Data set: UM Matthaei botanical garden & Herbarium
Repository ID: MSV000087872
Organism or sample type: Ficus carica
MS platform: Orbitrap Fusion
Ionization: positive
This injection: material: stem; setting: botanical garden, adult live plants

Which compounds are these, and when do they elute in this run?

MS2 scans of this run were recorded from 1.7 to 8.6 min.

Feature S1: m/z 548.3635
mz=89.0599 | i=100 | assignment=C4H9O2+
mz=133.0857 | i=99 | assignment=C6H13O3+
mz=177.1122 | i=22 | assignment=C8H17O4+
mz=503.3058 | i=18 | assignment=C22H47O12+ loss of C2H7N
mz=330.2024 | i=18
mz=548.3641 | i=18 | assignment=C24H54NO12+ (precursor)
mz=337.3129 | i=17
mz=211.1436 | i=16
mz=183.1493 | i=13
mz=337.3492 | i=11
mz=410.6899 | i=9
mz=494.3774 | i=8
mz=87.0447 | i=6 | assignment=C4H7O2+
Feature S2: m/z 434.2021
mz=163.0751 | i=100 | assignment=C10H11O2+
mz=255.1222 | i=57 | assignment=C13H19O5+
mz=131.0491 | i=55 | assignment=C9H7O+
mz=181.0854 | i=40 | assignment=C10H13O3+
mz=237.1114 | i=18 | assignment=C13H17O4+
mz=179.0700 | i=8 | assignment=C10H11O3+
mz=337.3048 | i=7
mz=75.0447 | i=6 | assignment=C3H7O2+
mz=151.0751 | i=6 | assignment=C9H11O2+
mz=137.0597 | i=6 | assignment=C8H9O2+
mz=86.0969 | i=6
mz=145.0489 | i=5 | assignment=C6H9O4+
mz=166.0623 | i=5
Feature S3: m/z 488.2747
mz=488.2745 | i=100 | assignment=C26H38N3O6+ (precursor)
mz=324.2274 | i=40 | assignment=C17H30N3O3+
mz=222.1117 | i=25 | assignment=C12H16NO3+
mz=307.2007 | i=24 | assignment=C17H27N2O3+
mz=236.1279 | i=13 | assignment=C13H18NO3+
mz=72.0813 | i=11 | assignment=C4H10N+
mz=470.2652 | i=7 | assignment=C26H36N3O5+ loss of H2O
mz=126.1276 | i=5 | assignment=C8H16N+
mz=218.1169 | i=4 | assignment=C13H16NO2+
mz=89.1078 | i=3 | assignment=C4H13N2+
mz=253.1541 | i=3 | assignment=C13H21N2O3+
mz=267.1700 | i=3 | assignment=C14H23N2O3+
mz=123.0449 | i=3 | assignment=C7H7O2+
mz=143.1537 | i=3 | assignment=C8H19N2+
mz=160.1799 | i=3 | assignment=C8H22N3+
mz=112.0759 | i=2 | assignment=C6H10NO+
mz=152.1862 | i=2
mz=281.2959 | i=2
mz=61.9068 | i=2
Feature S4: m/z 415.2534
mz=89.0600 | i=100 | assignment=C4H9O2+ from *CCOCCO
mz=133.0858 | i=61 | assignment=C6H13O3+ from *CCOCCOCCO
mz=177.1125 | i=13 | assignment=C8H17O4+ from *CCOCCOCCOCCO
mz=87.0444 | i=4 | assignment=C4H7O2+
mz=337.2701 | i=4
Feature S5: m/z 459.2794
mz=89.0600 | i=100 | assignment=C4H9O2+ from *CCOCCO
mz=133.0857 | i=62 | assignment=C6H13O3+ from *CCOCCOCCO
mz=177.1118 | i=13 | assignment=C8H17O4+ from *CCOCCOCCOCCO
mz=87.0443 | i=8 | assignment=C4H7O2+
Feature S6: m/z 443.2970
mz=443.2966 | i=100 | assignment=C20H39N6O5+ (precursor)
mz=175.1185 | i=20 | assignment=C6H15N4O2+
mz=86.0968 | i=18 | assignment=C5H12N+
mz=271.1753 | i=16 | assignment=C12H23N4O3+
mz=156.1125 | i=6 | assignment=C7H14N3O+
mz=158.0918 | i=3 | assignment=C6H12N3O2+
mz=288.2054 | i=2
mz=269.1849 | i=2
mz=156.1023 | i=1 | assignment=C8H14NO2+
mz=128.1073 | i=1 | assignment=C7H14NO+
mz=70.0659 | i=1 | assignment=C4H8N+
mz=112.8880 | i=1
mz=112.0870 | i=1 | assignment=C5H10N3+
mz=327.7420 | i=1
mz=277.8894 | i=1
mz=64.9797 | i=1
Feature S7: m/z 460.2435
mz=460.2436 | i=100 | assignment=C24H34N3O6+ (precursor)
mz=222.1121 | i=78 | assignment=C12H16NO3+
mz=296.1961 | i=66 | assignment=C15H26N3O3+
mz=442.2316 | i=21 | assignment=C24H32N3O5+ loss of H2O
mz=112.0759 | i=10 | assignment=C6H10NO+
mz=151.0386 | i=9 | assignment=C8H7O3+
mz=279.1698 | i=8 | assignment=C15H23N2O3+
mz=86.0968 | i=5 | assignment=C5H12N+
mz=147.0763 | i=4 | assignment=C5H11N2O3+
Feature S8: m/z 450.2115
mz=209.0804 | i=100 | assignment=C11H13O4+
mz=181.0855 | i=20 | assignment=C10H13O3+
mz=177.0543 | i=18 | assignment=C10H9O3+
mz=149.0594 | i=13 | assignment=C9H9O2+
mz=153.0908 | i=6 | assignment=C9H13O2+
mz=93.0338 | i=4 | assignment=C6H5O+
Feature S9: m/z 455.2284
mz=146.0598 | i=100 | assignment=C9H8NO+
mz=455.2279 | i=56 | assignment=C24H31N4O5+ (precursor)
mz=310.1754 | i=33 | assignment=C15H24N3O4+
mz=129.1021 | i=31 | assignment=C6H13N2O+
mz=84.0812 | i=18 | assignment=C5H10N+
mz=274.1543 | i=17 | assignment=C15H20N3O2+
mz=336.1547 | i=12 | assignment=C16H22N3O5+
mz=290.1492 | i=11 | assignment=C15H20N3O3+
mz=155.0812 | i=9 | assignment=C7H11N2O2+
mz=118.0651 | i=5 | assignment=C8H8N+
mz=293.1485 | i=5 | assignment=C15H21N2O4+
mz=273.1229 | i=5 | assignment=C15H17N2O3+
mz=257.1278 | i=4 | assignment=C15H17N2O2+
Feature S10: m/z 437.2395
mz=120.0807 | i=100 | assignment=C8H10N+
mz=223.1075 | i=87 | assignment=C11H15N2O3+
mz=86.0968 | i=51 | assignment=C5H12N+
mz=187.1441 | i=41 | assignment=C9H19N2O2+
mz=215.1384 | i=29 | assignment=C10H19N2O3+
mz=221.1278 | i=24 | assignment=C12H17N2O2+
mz=249.1227 | i=22 | assignment=C13H17N2O3+
mz=324.1543 | i=16 | assignment=C15H22N3O5+
mz=197.1284 | i=15 | assignment=C10H17N2O2+
mz=142.1226 | i=14 | assignment=C8H16NO+
mz=337.2318 | i=7
mz=344.1971 | i=6 | assignment=C19H26N3O3+ loss of C2H7NO3
mz=231.1129 | i=6 | assignment=C13H15N2O2+
mz=337.2691 | i=4
Feature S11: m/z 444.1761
mz=399.1543 | i=100 | assignment=C21H23N2O6+ loss of CH3NO
mz=329.1490 | i=36 | assignment=C18H21N2O4+
mz=444.1756 | i=15 | assignment=C22H26N3O7+ (precursor)
mz=312.1222 | i=8 | assignment=C18H18NO4+
mz=426.1648 | i=8 | assignment=C22H24N3O6+ loss of H2O
mz=339.1334 | i=7 | assignment=C19H19N2O4+
mz=381.1440 | i=7 | assignment=C21H21N2O5+ loss of CH5NO2
mz=353.1489 | i=5 | assignment=C20H21N2O4+ loss of C2H5NO3
mz=427.1487 | i=5 | assignment=C22H23N2O7+ loss of NH3
mz=409.1393 | i=5 | assignment=C22H21N2O6+ loss of H2O + NH3
mz=269.1276 | i=4 | assignment=C16H17N2O2+
Feature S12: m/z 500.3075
mz=286.1754 | i=100 | assignment=C13H24N3O4+
mz=211.1436 | i=33 | assignment=C11H19N2O2+
mz=70.0656 | i=30 | assignment=C4H8N+
mz=183.1478 | i=19
mz=86.0970 | i=10 | assignment=C5H12N+
mz=189.1231 | i=9 | assignment=C8H17N2O3+
mz=387.2226 | i=6 | assignment=C17H31N4O6+
mz=187.1435 | i=5 | assignment=C9H19N2O2+
mz=215.1388 | i=5 | assignment=C10H19N2O3+
mz=120.0813 | i=5 | assignment=C8H10N+
Feature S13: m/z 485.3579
mz=485.3575 | i=100 | assignment=C26H49N2O6+ (precursor)
mz=184.1692 | i=48 | assignment=C11H22NO+
mz=102.0915 | i=27 | assignment=C5H12NO+
mz=302.1954 | i=8 | assignment=C15H28NO5+
mz=385.2673 | i=5
Feature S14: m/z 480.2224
mz=209.0803 | i=100 | assignment=C11H13O4+
mz=177.0542 | i=21 | assignment=C10H9O3+
mz=181.0855 | i=20 | assignment=C10H13O3+
mz=149.0594 | i=14 | assignment=C9H9O2+
mz=153.0907 | i=7 | assignment=C9H13O2+
mz=93.0337 | i=5 | assignment=C6H5O+
Feature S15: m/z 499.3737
mz=499.3729 | i=100 | assignment=C27H51N2O6+ (precursor)
mz=116.1070 | i=39 | assignment=C6H14NO+
mz=102.0915 | i=16 | assignment=C5H12NO+
mz=184.1693 | i=10 | assignment=C11H22NO+
mz=302.1954 | i=5 | assignment=C15H28NO5+
mz=399.2855 | i=4 | assignment=C21H39N2O5+
mz=198.1848 | i=4 | assignment=C12H24NO+
mz=337.2961 | i=3
mz=142.1228 | i=3 | assignment=C8H16NO+
mz=123.1168 | i=3 | assignment=C9H15+
mz=427.7620 | i=2
mz=84.0810 | i=2 | assignment=C5H10N+
mz=316.2115 | i=2 | assignment=C16H30NO5+
mz=306.2820 | i=2
mz=457.8329 | i=2
mz=458.5289 | i=2

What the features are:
S1 (548.3635): C24H54NO12+; most likely C24H50O12 as [M+NH4]+. No structure assigned. Likely class: Organooxygen compounds. RT 4.1 min.
Possible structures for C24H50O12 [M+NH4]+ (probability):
- CCOCCOCCOCCOCCOCCOCCOCCOCCOCCOCCOCCO (in silico): 0.13
- other: 0.87
S2 (434.2021): The ion is C19H32NO10+. RT 3.6 min.
S3 (488.2747): C26H38N3O6+; most likely C26H37N3O6 as [M+H]+. No structure assigned. RT 3.7 min.
Possible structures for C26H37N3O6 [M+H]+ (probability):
- O=C(CCc1ccc(O)c(O)c1)NCCCCNCCCCNC(=O)CCc1ccc(O)c(O)c1 (in silico): 0.07
- COc1cc(CC(=O)NCCCCNCCCCNC(=O)Cc2ccc(O)c(OC)c2)ccc1O (in silico): 0.03
- other: 0.90
S4 (415.2534): [M+H]+ of C18H38O10: Nonaethylene glycol, OCCOCCOCCOCCOCCOCCOCCOCCOCCO. Likely class: Organooxygen compounds. RT 3.9 min.
Possible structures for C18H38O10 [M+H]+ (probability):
- Nonaethylene glycol, OCCOCCOCCOCCOCCOCCOCCOCCOCCO: 0.92
- other: 0.08
S5 (459.2794): [M+H]+ of C20H42O11: decaethylene glycol, OCCOCCOCCOCCOCCOCCOCCOCCOCCOCCO. Likely class: Organooxygen compounds. RT 4.0 min.
Possible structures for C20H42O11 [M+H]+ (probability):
- decaethylene glycol, OCCOCCOCCOCCOCCOCCOCCOCCOCCOCCO: 0.91
- other: 0.09
S6 (443.2970): C20H39N6O5+; most likely C20H38N6O5 as [M+H]+. No structure assigned. RT 4.0 min.
Possible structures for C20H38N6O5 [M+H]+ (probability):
- Leupeptin acid, CC(=O)NC(CC(C)C)C(=O)NC(CC(C)C)C(=O)NC(CCCN=C(N)N)C(=O)O: 0.30
- other: 0.70
S7 (460.2435): The ion is C24H34N3O6+. RT 3.8 min.
S8 (450.2115): C23H32NO8+; most likely C23H28O8 as [M+NH4]+. No structure assigned. RT 4.0 min.
S9 (455.2284): The ion is C24H31N4O5+. Likely class: Carboxylic acids and derivatives. RT 3.8 min.
S10 (437.2395): C21H33N4O6+; most likely C21H32N4O6 as [M+H]+. No structure assigned. Likely class: Polypeptides. RT 4.0 min.
S11 (444.1761): C22H26N3O7+; most likely C22H25N3O7 as [M+H]+. No structure assigned. Likely class: Carboxylic acids and derivatives. RT 3.8 min.
Possible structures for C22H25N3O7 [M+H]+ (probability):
- COC(=O)C1Cc2ccc(cc2)Oc2cc(ccc2O)CC(N)C(=O)NC(CO)C(=O)N1 (in silico): 0.12
- other: 0.88
S12 (500.3075): C23H42N5O7+; most likely C23H41N5O7 as [M+H]+. No structure assigned. Likely class: Polypeptides. RT 3.8 min.
S13 (485.3579): C26H49N2O6+; most likely C26H48N2O6 as [M+H]+. No structure assigned. RT 1.9 min.
Possible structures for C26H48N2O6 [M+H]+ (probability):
- CC1(C)CC(OC(=O)CCC(=O)OC2CC(C)(C)N(CCO)C(C)(C)C2)CC(C)(C)N1CCO: 0.49
- CCON1C(C)(C)CC(OC(=O)CCC(=O)OC2CC(C)(C)N(OCC)C(C)(C)C2)CC1(C)C: 0.05
- other: 0.46
S14 (480.2224): C24H34NO9+; most likely C24H30O9 as [M+NH4]+. No structure assigned. RT 4.1 min.
S15 (499.3737): C27H51N2O6+; most likely C27H50N2O6 as [M+H]+. No structure assigned. RT 1.9 min.
